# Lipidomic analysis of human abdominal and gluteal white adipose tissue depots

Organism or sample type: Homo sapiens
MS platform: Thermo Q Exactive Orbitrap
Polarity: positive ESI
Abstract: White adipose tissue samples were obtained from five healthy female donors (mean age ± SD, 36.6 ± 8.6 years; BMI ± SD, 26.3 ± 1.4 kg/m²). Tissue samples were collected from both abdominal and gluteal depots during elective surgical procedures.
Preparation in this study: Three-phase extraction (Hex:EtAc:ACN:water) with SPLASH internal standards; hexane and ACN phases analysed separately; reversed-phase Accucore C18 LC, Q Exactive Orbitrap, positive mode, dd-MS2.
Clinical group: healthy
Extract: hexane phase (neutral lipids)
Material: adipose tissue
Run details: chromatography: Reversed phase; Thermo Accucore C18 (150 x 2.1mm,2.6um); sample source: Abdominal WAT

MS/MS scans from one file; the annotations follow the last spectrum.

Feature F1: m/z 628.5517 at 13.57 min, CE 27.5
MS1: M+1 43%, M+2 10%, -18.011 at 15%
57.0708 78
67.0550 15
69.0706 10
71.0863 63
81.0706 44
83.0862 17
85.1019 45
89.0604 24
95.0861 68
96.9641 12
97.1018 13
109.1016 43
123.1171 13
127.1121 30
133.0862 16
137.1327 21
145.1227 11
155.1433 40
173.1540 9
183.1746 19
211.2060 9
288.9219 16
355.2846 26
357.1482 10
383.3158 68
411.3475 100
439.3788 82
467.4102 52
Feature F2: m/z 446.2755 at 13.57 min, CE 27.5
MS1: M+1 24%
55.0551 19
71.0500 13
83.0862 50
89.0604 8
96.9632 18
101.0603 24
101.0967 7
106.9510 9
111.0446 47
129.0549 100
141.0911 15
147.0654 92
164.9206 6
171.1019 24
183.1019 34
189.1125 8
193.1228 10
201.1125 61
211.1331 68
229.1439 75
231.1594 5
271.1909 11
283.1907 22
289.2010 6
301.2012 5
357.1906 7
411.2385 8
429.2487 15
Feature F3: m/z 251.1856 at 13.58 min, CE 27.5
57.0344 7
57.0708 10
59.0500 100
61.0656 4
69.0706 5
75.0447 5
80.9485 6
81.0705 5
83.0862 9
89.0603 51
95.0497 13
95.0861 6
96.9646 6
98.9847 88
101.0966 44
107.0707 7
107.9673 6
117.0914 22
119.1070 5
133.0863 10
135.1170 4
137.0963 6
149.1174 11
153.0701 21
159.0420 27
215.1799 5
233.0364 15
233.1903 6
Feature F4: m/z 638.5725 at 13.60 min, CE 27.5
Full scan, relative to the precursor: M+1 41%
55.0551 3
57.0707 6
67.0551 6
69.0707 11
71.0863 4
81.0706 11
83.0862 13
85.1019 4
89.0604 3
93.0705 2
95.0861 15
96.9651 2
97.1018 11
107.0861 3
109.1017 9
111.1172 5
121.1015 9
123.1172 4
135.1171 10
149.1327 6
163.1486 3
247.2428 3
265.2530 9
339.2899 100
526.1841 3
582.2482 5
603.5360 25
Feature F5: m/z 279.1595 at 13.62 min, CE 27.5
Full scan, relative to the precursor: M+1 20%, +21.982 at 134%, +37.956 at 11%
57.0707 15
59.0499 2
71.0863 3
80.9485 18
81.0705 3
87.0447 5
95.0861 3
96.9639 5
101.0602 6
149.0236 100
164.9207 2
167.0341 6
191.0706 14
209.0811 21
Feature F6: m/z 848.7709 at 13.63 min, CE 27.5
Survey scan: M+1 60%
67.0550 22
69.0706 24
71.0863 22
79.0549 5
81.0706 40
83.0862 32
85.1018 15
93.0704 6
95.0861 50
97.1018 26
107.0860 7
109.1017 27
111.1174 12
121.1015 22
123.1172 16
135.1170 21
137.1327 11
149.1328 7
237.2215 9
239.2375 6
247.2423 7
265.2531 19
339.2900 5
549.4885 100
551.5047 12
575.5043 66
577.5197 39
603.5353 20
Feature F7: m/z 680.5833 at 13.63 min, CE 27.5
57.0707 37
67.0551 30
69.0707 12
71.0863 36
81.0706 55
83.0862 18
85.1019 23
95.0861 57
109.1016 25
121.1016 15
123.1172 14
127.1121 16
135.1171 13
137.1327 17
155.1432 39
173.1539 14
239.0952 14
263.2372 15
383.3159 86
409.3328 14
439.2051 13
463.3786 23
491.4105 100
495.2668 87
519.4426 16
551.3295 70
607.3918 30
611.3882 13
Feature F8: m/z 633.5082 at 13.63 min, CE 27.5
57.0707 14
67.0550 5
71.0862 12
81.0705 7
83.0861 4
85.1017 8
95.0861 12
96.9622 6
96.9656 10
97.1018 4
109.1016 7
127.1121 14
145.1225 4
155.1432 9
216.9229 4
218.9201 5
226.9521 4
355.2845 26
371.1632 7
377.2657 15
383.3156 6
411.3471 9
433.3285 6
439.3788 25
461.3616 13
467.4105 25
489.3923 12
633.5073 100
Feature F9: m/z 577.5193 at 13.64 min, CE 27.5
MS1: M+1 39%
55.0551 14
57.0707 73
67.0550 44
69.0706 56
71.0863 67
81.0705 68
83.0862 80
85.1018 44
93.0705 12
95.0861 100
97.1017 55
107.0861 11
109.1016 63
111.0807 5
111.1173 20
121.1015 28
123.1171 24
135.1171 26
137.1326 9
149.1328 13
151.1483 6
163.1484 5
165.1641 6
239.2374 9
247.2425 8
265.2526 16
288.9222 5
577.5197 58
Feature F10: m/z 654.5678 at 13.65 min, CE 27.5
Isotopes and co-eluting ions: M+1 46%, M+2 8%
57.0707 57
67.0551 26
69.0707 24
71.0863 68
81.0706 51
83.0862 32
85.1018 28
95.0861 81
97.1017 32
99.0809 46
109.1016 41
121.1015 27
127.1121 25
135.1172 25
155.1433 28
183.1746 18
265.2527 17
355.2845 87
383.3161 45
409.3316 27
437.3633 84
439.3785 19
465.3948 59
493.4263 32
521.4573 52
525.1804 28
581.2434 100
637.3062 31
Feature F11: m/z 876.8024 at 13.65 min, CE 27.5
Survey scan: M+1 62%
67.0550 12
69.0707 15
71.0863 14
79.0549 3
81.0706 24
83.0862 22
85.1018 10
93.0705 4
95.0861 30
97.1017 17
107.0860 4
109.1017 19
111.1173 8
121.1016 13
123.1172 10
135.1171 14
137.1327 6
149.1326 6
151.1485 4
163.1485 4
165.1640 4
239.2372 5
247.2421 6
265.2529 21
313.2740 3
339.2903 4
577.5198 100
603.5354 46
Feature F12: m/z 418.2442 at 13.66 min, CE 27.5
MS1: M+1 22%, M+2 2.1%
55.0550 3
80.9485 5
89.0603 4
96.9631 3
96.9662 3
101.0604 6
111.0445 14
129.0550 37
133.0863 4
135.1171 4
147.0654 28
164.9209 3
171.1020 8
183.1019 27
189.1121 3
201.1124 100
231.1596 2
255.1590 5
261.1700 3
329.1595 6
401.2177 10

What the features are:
F1 (628.5517): Level 3: TG 34:0 | C37H70O6 | [M+NH4]+. Only the total of carbons and double bonds is known.
Fragment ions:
m/z 57.0708 C4H9+
m/z 67.0550 C5H7+
m/z 69.0706 C5H9+
m/z 71.0863 C5H11+
m/z 81.0706 C6H9+
m/z 83.0862 C6H11+
m/z 85.1019 C6H13+
m/z 95.0861 C7H11+
m/z 97.1018 C7H13+
m/z 109.1016 C8H13+
m/z 127.1121 C8H15O+
m/z 137.1327 C10H17+
m/z 145.1227 C8H17O2+
m/z 155.1433 C10H19O+
m/z 173.1540 C10H21O2+
m/z 183.1746 C12H23O+
m/z 211.2060 C14H27O+
m/z 411.3475 C25H47O4+
m/z 439.3788 C27H51O4+ (C10H23NO2 lost)
m/z 467.4102 C29H55O4+ (C8H19NO2 lost)
F2 (446.2755): C22H40NO8+; most likely C22H36O8 as [M+NH4]+. No structure assigned. Estimated probability 0.92.
Fragment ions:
m/z 55.0551 C4H7+
m/z 71.0500 C4H7O+
m/z 83.0862 C6H11+
m/z 89.0604 C4H9O2+
m/z 101.0603 C5H9O2+
m/z 101.0967 C6H13O+
m/z 111.0446 C6H7O2+
m/z 129.0549 C6H9O3+
m/z 141.0911 C8H13O2+
m/z 147.0654 C6H11O4+
m/z 171.1019 C9H15O3+
m/z 183.1019 C10H15O3+
m/z 189.1125 C9H17O4+
m/z 193.1228 C12H17O2+
m/z 201.1125 C10H17O4+
m/z 211.1331 C12H19O3+
m/z 229.1439 C12H21O4+
m/z 231.1594 C12H23O4+
m/z 271.1909 C15H27O4+ (C7H13NO4 lost)
m/z 283.1907 C16H27O4+ (C6H13NO4 lost)
m/z 411.2385 C22H35O7+ (H2O + NH3 lost)
m/z 429.2487 C22H37O8+ (NH3 lost)
Possible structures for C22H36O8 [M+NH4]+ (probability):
O=C1CCCCC(=O)OCCCCOC(=O)CCCCC(=O)OCCCCCCO1 (in silico) 0.09
CC1(C)COC(=O)CCCCC(=O)OCC(C)(C)COC(=O)CCCCC(=O)OC1 0.04
O=C1CCCCCCC(=O)OCCCCOC(=O)CCCCC(=O)OCCCCO1 (in silico) 0.03
not listed 0.84
F3 (251.1856): C12H27O5+; most likely C12H26O5 as [M+H]+. No structure assigned.
Fragment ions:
m/z 57.0344 C3H5O+ (C9H22O4 lost)
m/z 57.0708 C4H9+ (C8H18O5 lost)
m/z 59.0500 C3H7O+ (C9H20O4 lost)
m/z 61.0656 C3H9O+ (C9H18O4 lost)
m/z 69.0706 C5H9+ (C7H18O5 lost)
m/z 75.0447 C3H7O2+ (C9H20O3 lost)
m/z 81.0705 C6H9+ (C6H18O5 lost)
m/z 83.0862 C6H11+ (C6H16O5 lost)
m/z 89.0603 C4H9O2+ (C8H18O3 lost)
m/z 95.0497 C6H7O+ (C6H20O4 lost)
m/z 95.0861 C7H11+ (C5H16O5 lost)
m/z 101.0966 C6H13O+ (C6H14O4 lost)
m/z 107.0707 C4H11O3+ (C8H16O2 lost)
m/z 117.0914 C6H13O2+ (C6H14O3 lost)
m/z 119.1070 C6H15O2+ (C6H12O3 lost)
m/z 133.0863 C6H13O3+ (C6H14O2 lost)
m/z 137.0963 C9H13O+ (C3H14O4 lost)
m/z 149.1174 C7H17O3+ (C5H10O2 lost)
F4 (638.5725): DG 18:1_18:1, C39H72O5, [M+NH4]+; diacylglycerol by its class-specific fragments.
Fragment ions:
m/z 57.0707 C4H9+
m/z 67.0551 C5H7+
m/z 69.0707 C5H9+
m/z 71.0863 C5H11+
m/z 81.0706 C6H9+
m/z 83.0862 C6H11+
m/z 95.0861 C7H11+
m/z 97.1018 C7H13+
m/z 109.1017 C8H13+
m/z 111.1172 C8H15+
m/z 149.1327 C11H17+
m/z 265.2530 C18H33O+
m/z 339.2899 C21H39O3+
m/z 603.5360 C39H71O4+ (H2O + NH3 lost)
F5 (279.1595): C16H23O4+; most likely C16H22O4 as [M+H]+. No structure assigned. Class: Benzene and substituted derivatives. Estimated probability 0.97.
Fragment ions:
m/z 57.0707 C4H9+
m/z 87.0447 C4H7O2+ (C12H16O2 lost)
m/z 101.0602 C5H9O2+ (C11H14O2 lost)
m/z 149.0236 C8H5O3+ (C8H18O lost)
m/z 167.0341 C8H7O4+ (C8H16 lost)
m/z 191.0706 C11H11O3+ (C5H12O lost)
m/z 209.0811 C11H13O4+ (C5H10 lost)
Possible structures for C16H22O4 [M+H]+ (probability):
2-O-pentan-2-yl 1-O-propyl benzene-1,2-dicarboxylate, CCCOC(=O)c1ccccc1C(=O)OC(C)CCC 0.06
Dibutyl phthalate, CCCCOC(=O)c1ccccc1C(=O)OCCCC 0.04
Diisobutyl phthalate, CC(C)COC(=O)c1ccccc1C(=O)OCC(C)C 0.03
not listed 0.87
F6 (848.7709): [M+NH4]+ of TG 50:2, C53H98O6 (rule-based lipid annotation).
Fragment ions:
m/z 67.0550 C5H7+
m/z 69.0706 C5H9+
m/z 71.0863 C5H11+
m/z 79.0549 C6H7+
m/z 81.0706 C6H9+
m/z 83.0862 C6H11+
m/z 85.1018 C6H13+
m/z 93.0704 C7H9+
m/z 95.0861 C7H11+
m/z 97.1018 C7H13+
m/z 107.0860 C8H11+
m/z 109.1017 C8H13+
m/z 111.1174 C8H15+
m/z 137.1327 C10H17+
m/z 149.1328 C11H17+
m/z 237.2215 C16H29O+
m/z 239.2375 C16H31O+
m/z 247.2423 C18H31+
m/z 265.2531 C18H33O+
m/z 339.2900 C21H39O3+
m/z 549.4885 C35H65O4+
m/z 551.5047 C35H67O4+
m/z 575.5043 C37H67O4+
m/z 577.5197 C37H69O4+
m/z 603.5353 C39H71O4+
F7 (680.5833): Tentative composition C41H78NO6+.
Fragment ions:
m/z 57.0707 C4H9+
m/z 67.0551 C5H7+
m/z 69.0707 C5H9+
m/z 71.0863 C5H11+
m/z 81.0706 C6H9+
m/z 83.0862 C6H11+
m/z 85.1019 C6H13+
m/z 95.0861 C7H11+
m/z 109.1016 C8H13+
m/z 127.1121 C8H15O+
m/z 137.1327 C10H17+
m/z 155.1432 C10H19O+
m/z 173.1539 C10H21O2+
m/z 263.2372 C18H31O+
m/z 409.3328 C25H45O4+
m/z 491.4105 C31H55O4+ (C10H23NO2 lost)
m/z 519.4426 C33H59O4+ (C8H19NO2 lost)
F8 (633.5082): C37H70NaO6+; most likely C37H70O6 as [M+Na]+. No structure assigned. Class: Glycerolipids.
Fragment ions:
m/z 57.0707 C4H9+
m/z 67.0550 C5H7+
m/z 71.0862 C5H11+
m/z 81.0705 C6H9+
m/z 83.0861 C6H11+
m/z 85.1017 C6H13+
m/z 95.0861 C7H11+
m/z 97.1018 C7H13+
m/z 109.1016 C8H13+
m/z 127.1121 C8H15O+
m/z 145.1225 C8H17O2+
m/z 155.1432 C10H19O+
m/z 355.2845 C19H40NaO4+
m/z 383.3156 C21H44NaO4+
m/z 411.3471 C23H48NaO4+
m/z 461.3616 C27H50NaO4+ (C10H20O2 lost)
m/z 489.3923 C29H54NaO4+ (C8H16O2 lost)
m/z 633.5073 C37H70NaO6+ precursor
F9 (577.5193): Ion formula C37H69O4+; adduct and structure open. Class: Glycerolipids. Estimated probability 1.00. May be an in-source fragment of F6.
Fragment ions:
m/z 55.0551 C4H7+
m/z 57.0707 C4H9+
m/z 67.0550 C5H7+
m/z 69.0706 C5H9+
m/z 71.0863 C5H11+
m/z 81.0705 C6H9+
m/z 83.0862 C6H11+
m/z 85.1018 C6H13+
m/z 93.0705 C7H9+
m/z 95.0861 C7H11+
m/z 97.1017 C7H13+
m/z 107.0861 C8H11+
m/z 109.1016 C8H13+
m/z 111.0807 C7H11O+
m/z 111.1173 C8H15+
m/z 137.1326 C10H17+
m/z 149.1328 C11H17+
m/z 151.1483 C11H19+
m/z 163.1484 C12H19+
m/z 165.1641 C12H21+
m/z 239.2374 C16H31O+
m/z 247.2425 C18H31+
m/z 577.5197 C37H69O4+ precursor
F10 (654.5678): Level 3: TG 36:1 | C39H72O6 | [M+NH4]+. Only the total of carbons and double bonds is known.
Fragment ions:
m/z 57.0707 C4H9+
m/z 67.0551 C5H7+
m/z 69.0707 C5H9+
m/z 71.0863 C5H11+
m/z 81.0706 C6H9+
m/z 83.0862 C6H11+
m/z 85.1018 C6H13+
m/z 95.0861 C7H11+
m/z 97.1017 C7H13+
m/z 99.0809 C6H11O+
m/z 109.1016 C8H13+
m/z 127.1121 C8H15O+
m/z 155.1433 C10H19O+
m/z 183.1746 C12H23O+
m/z 383.3161 C23H43O4+
m/z 437.3633 C27H49O4+
m/z 465.3948 C29H53O4+ (C10H23NO2 lost)
m/z 493.4263 C31H57O4+ (C8H19NO2 lost)
m/z 521.4573 C33H61O4+ (C6H15NO2 lost)
F11 (876.8024): Level 3: TG 52:2 | C55H102O6 | [M+NH4]+. Only the total of carbons and double bonds is known.
Fragment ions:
m/z 67.0550 C5H7+
m/z 69.0707 C5H9+
m/z 71.0863 C5H11+
m/z 81.0706 C6H9+
m/z 83.0862 C6H11+
m/z 85.1018 C6H13+
m/z 95.0861 C7H11+
m/z 97.1017 C7H13+
m/z 109.1017 C8H13+
m/z 111.1173 C8H15+
m/z 137.1327 C10H17+
m/z 149.1326 C11H17+
m/z 151.1485 C11H19+
m/z 239.2372 C16H31O+
m/z 265.2529 C18H33O+
m/z 577.5198 C37H69O4+
m/z 603.5354 C39H71O4+
F12 (418.2442): Ion formula C20H36NO8+; adduct and structure open.
Fragment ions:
m/z 101.0604 C5H9O2+
m/z 111.0445 C6H7O2+
m/z 129.0550 C6H9O3+
m/z 133.0863 C6H13O3+
m/z 147.0654 C6H11O4+
m/z 171.1020 C9H15O3+
m/z 183.1019 C10H15O3+
m/z 201.1124 C10H17O4+
m/z 401.2177 C20H33O8+ (NH3 lost)
